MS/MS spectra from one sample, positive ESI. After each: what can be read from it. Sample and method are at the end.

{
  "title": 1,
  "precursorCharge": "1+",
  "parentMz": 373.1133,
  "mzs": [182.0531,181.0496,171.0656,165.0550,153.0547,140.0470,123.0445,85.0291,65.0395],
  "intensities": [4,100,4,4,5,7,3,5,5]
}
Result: C16H21O10+; most likely C16H20O10 as [M+H]+. No structure assigned. Likely class: Organooxygen compounds. Confidence 0.98. Energy setting: 27.5.
Chance of each structure for C16H20O10 [M+H]+: COc1cc(C(=O)OC2(C(=O)O)CC(O)C(O)C(O)C2)cc(OC)c1O (10%) | COc1cc(C(=O)OC2CC(O)(C(=O)O)CC(O)C2O)cc(OC)c1O (in silico) (5%) | something else (85%)
Peak assignments: 65.0395: C5H5+ | 85.0291: C4H5O2+ | 153.0547: C8H9O3+ | 171.0656: C8H11O4+ | 181.0496: C9H9O4+

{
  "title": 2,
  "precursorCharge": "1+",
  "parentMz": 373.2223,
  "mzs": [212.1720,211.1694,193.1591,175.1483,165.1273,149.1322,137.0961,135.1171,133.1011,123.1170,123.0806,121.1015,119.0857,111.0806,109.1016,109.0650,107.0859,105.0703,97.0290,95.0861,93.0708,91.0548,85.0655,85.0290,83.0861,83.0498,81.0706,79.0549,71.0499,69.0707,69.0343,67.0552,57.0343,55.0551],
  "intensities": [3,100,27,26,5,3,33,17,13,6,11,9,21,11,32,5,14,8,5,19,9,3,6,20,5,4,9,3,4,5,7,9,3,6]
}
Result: C19H33O7+; most likely C19H32O7 as [M+H]+. No structure assigned. Likely class: Fatty Acyls. Confidence 0.98. Energy setting: 27.5.
Peak assignments: 55.0551: C4H7+ | 67.0552: C5H7+ | 69.0343: C4H5O+ | 69.0707: C5H9+ | 71.0499: C4H7O+ | 81.0706: C6H9+ | 83.0498: C5H7O+ | 83.0861: C6H11+ | 85.0290: C4H5O2+ | 85.0655: C5H9O+ | 93.0708: C7H9+ | 95.0861: C7H11+ | 97.0290: C5H5O2+ | 105.0703: C8H9+ | 107.0859: C8H11+ | 109.0650: C7H9O+ | 109.1016: C8H13+ | 111.0806: C7H11O+ | 119.0857: C9H11+ | 121.1015: C9H13+ | 123.0806: C8H11O+ | 123.1170: C9H15+ | 133.1011: C10H13+ | 135.1171: C10H15+ | 137.0961: C9H13O+ | 165.1273: C11H17O+ | 175.1483: C13H19+ | 193.1591: C13H21O+ | 211.1694: C13H23O2+

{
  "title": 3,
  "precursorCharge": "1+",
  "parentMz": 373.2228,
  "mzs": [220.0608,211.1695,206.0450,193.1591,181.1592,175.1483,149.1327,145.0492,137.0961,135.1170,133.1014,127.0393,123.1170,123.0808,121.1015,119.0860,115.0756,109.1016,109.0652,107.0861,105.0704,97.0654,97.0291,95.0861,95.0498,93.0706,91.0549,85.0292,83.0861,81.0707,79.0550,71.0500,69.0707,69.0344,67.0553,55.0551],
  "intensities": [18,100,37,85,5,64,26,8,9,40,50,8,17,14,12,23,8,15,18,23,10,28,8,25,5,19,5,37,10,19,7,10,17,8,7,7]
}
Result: C19H33O7+; most likely C19H32O7 as [M+H]+. No structure assigned. Likely class: Fatty Acyls. Confidence 0.97. Energy setting: 27.5.
Peak assignments: 55.0551: C4H7+ | 69.0344: C4H5O+ | 69.0707: C5H9+ | 71.0500: C4H7O+ | 79.0550: C6H7+ | 81.0707: C6H9+ | 83.0861: C6H11+ | 85.0292: C4H5O2+ | 91.0549: C7H7+ | 93.0706: C7H9+ | 95.0498: C6H7O+ | 95.0861: C7H11+ | 97.0291: C5H5O2+ | 97.0654: C6H9O+ | 105.0704: C8H9+ | 107.0861: C8H11+ | 109.0652: C7H9O+ | 109.1016: C8H13+ | 115.0756: C6H11O2+ | 119.0860: C9H11+ | 121.1015: C9H13+ | 123.0808: C8H11O+ | 123.1170: C9H15+ | 127.0393: C6H7O3+ | 133.1014: C10H13+ | 135.1170: C10H15+ | 137.0961: C9H13O+ | 145.0492: C6H9O4+ | 149.1327: C11H17+ | 175.1483: C13H19+ | 181.1592: C12H21O+ | 193.1591: C13H21O+ | 211.1695: C13H23O2+

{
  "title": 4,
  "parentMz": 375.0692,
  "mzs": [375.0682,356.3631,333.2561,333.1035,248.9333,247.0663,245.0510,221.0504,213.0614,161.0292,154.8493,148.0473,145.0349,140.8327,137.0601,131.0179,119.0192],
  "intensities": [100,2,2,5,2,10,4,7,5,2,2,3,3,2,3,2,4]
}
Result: Unknown. Energy setting: 27.5.

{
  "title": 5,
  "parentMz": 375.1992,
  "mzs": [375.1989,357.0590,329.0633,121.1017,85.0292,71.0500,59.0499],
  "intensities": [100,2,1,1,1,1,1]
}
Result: No confident match or formula. Energy setting: 27.5.

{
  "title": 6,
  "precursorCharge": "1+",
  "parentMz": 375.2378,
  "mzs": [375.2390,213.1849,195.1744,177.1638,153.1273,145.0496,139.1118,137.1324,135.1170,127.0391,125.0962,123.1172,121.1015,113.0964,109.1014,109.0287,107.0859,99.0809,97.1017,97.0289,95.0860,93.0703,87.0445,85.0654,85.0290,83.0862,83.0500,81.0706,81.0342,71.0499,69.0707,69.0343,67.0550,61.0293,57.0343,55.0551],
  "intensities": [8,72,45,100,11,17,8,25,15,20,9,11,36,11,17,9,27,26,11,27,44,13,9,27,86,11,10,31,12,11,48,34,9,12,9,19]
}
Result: Ion formula C19H35O7+; adduct and structure open. Confidence 1.00. Energy setting: 27.5.
Peak assignments: 55.0551: C4H7+ | 57.0343: C3H5O+ | 61.0293: C2H5O2+ | 67.0550: C5H7+ | 69.0343: C4H5O+ | 69.0707: C5H9+ | 71.0499: C4H7O+ | 81.0342: C5H5O+ | 81.0706: C6H9+ | 83.0500: C5H7O+ | 83.0862: C6H11+ | 85.0290: C4H5O2+ | 85.0654: C5H9O+ | 87.0445: C4H7O2+ | 93.0703: C7H9+ | 95.0860: C7H11+ | 97.0289: C5H5O2+ | 97.1017: C7H13+ | 99.0809: C6H11O+ | 107.0859: C8H11+ | 109.0287: C6H5O2+ | 109.1014: C8H13+ | 113.0964: C7H13O+ | 121.1015: C9H13+ | 123.1172: C9H15+ | 125.0962: C8H13O+ | 127.0391: C6H7O3+ | 135.1170: C10H15+ | 137.1324: C10H17+ | 139.1118: C9H15O+ | 145.0496: C6H9O4+ | 153.1273: C10H17O+ | 177.1638: C13H21+ | 195.1744: C13H23O+ | 213.1849: C13H25O2+ | 375.2390: precursor

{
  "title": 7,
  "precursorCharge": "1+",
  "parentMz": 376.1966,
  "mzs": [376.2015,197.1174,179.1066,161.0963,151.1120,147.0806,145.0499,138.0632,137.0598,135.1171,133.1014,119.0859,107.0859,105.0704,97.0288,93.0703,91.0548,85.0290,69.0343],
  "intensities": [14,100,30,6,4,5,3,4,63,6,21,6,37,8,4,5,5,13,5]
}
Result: Ion formula C17H30NO8+; adduct and structure open. Confidence 1.00. Energy setting: 27.5.
Peak assignments: 69.0343: C4H5O+ | 85.0290: C4H5O2+ | 91.0548: C7H7+ | 93.0703: C7H9+ | 97.0288: C5H5O2+ | 105.0704: C8H9+ | 107.0859: C8H11+ | 119.0859: C9H11+ | 133.1014: C10H13+ | 135.1171: C10H15+ | 137.0598: C8H9O2+ | 147.0806: C10H11O+ | 161.0963: C11H13O+ | 179.1066: C11H15O2+ | 197.1174: C11H17O3+

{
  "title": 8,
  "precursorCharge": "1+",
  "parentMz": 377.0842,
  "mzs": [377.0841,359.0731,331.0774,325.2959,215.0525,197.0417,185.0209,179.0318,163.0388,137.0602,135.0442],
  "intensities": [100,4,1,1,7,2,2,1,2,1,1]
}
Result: Level 2: Chlorogenic Acid | C16H18O9 | [M+Na]+ | O=C(C=Cc1ccc(O)c(O)c1)OC1CC(O)(C(=O)O)CC(O)C1O. Belongs to Organic oxygen compounds > Organooxygen compounds. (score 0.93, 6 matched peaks). Energy setting: 27.5.
Peak assignments: 163.0388: C9H7O3+ caffeoyl acylium | 179.0318: C7H8NaO4+ | 185.0209: C9H6NaO3+ | 197.0417: C7H10NaO5+ | 215.0525: C7H12NaO6+ | 359.0731: C16H16NaO8+ (loss of H2O) | 377.0841: precursor

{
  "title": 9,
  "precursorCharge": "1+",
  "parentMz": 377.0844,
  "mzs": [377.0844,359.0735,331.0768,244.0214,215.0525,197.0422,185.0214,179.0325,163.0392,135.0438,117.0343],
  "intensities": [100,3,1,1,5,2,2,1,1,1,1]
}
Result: Putatively Chlorogenic Acid (C16H18O9, [M+Na]+): O=C(C=Cc1ccc(O)c(O)c1)OC1CC(O)(C(=O)O)CC(O)C1O. Compound class: Organic oxygen compounds > Organooxygen compounds. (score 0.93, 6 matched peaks). Energy setting: 27.5.
Peak assignments: 163.0392: C9H7O3+ caffeoyl acylium | 179.0325: C7H8NaO4+ | 185.0214: C9H6NaO3+ | 197.0422: C7H10NaO5+ | 215.0525: C7H12NaO6+ | 359.0735: C16H16NaO8+ (loss of H2O) | 377.0844: precursor

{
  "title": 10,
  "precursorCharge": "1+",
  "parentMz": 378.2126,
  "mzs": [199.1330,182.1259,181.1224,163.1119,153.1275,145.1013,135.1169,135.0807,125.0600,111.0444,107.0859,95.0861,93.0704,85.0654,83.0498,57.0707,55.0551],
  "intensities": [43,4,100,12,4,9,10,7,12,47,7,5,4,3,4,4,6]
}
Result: C17H32NO8+; most likely C17H28O8 as [M+NH4]+. No structure assigned. Confidence 0.98. Energy setting: 27.5.
Peak assignments: 55.0551: C4H7+ | 93.0704: C7H9+ | 95.0861: C7H11+ | 107.0859: C8H11+ | 111.0444: C6H7O2+ | 125.0600: C7H9O2+ | 135.0807: C9H11O+ | 135.1169: C10H15+ | 145.1013: C11H13+ | 163.1119: C11H15O+ | 181.1224: C11H17O2+ | 199.1330: C11H19O3+

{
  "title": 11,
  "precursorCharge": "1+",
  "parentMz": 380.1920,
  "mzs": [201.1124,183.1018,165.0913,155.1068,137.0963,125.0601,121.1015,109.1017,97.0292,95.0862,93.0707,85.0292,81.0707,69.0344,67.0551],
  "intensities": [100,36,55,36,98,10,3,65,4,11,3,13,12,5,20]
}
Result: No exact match. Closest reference: Deoxyloganic acid (Not validated), CC1CCC2C(C(=O)O)=COC(OC3OC(CO)C(O)C(O)C3O)C12 ([M+NH4]+ 378.1759), shifted by +2.0157 (+H2). (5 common, 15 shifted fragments) Ion C16H30NO9+, neutral C16H26O9. The scaffold is a hypothesis. Energy setting: 27.5.
Peak assignments: 67.0551: C5H7+ | 81.0707: C6H9+ | 85.0292: C4H5O2+ | 93.0707: C7H9+ | 95.0862: C7H11+ | 109.1017: C8H13+ | 121.1015: C9H13+ | 137.0963: C9H13O+ | 155.1068: C9H15O2+ | 165.0913: C10H13O2+ | 183.1018: C10H15O3+ | 201.1124: C10H17O4+

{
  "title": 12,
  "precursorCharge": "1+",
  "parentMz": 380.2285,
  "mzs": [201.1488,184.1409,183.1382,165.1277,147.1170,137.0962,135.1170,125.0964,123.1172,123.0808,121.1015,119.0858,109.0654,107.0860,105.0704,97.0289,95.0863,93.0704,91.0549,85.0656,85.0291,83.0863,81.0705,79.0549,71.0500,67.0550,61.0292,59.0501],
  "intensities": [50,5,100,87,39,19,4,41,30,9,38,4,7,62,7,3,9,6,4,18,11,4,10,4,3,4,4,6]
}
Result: Level 3: related to the [M+NH4]+ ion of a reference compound, CC(=O)CCC1=C(C)C(OC2OC(CO)C(O)C(O)C2O)C(O)CC1(C)C, with -C2H2 (-26.0157 Da). 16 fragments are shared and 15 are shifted. Likely C17H30O8, observed as [M+NH4]+. Reads as C2H2 fewer. The scaffold is a hypothesis. Energy setting: 27.5.
Peak assignments: 61.0292: C2H5O2+ | 67.0550: C5H7+ | 71.0500: C4H7O+ | 79.0549: C6H7+ | 81.0705: C6H9+ | 83.0863: C6H11+ | 85.0291: C4H5O2+ | 91.0549: C7H7+ | 93.0704: C7H9+ | 95.0863: C7H11+ | 97.0289: C5H5O2+ | 105.0704: C8H9+ | 107.0860: C8H11+ | 109.0654: C7H9O+ | 119.0858: C9H11+ | 121.1015: C9H13+ | 123.0808: C8H11O+ | 123.1172: C9H15+ | 125.0964: C8H13O+ | 135.1170: C10H15+ | 147.1170: C11H15+ | 165.1277: C11H17O+ | 183.1382: C11H19O2+ | 201.1488: C11H21O3+

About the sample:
Study organism: Bergenia purpurascens
Mass spectrometer: Q Exactive
Data set: Reference metabolome of Bergenia purpurascens, several tissues, redundant spectra removed
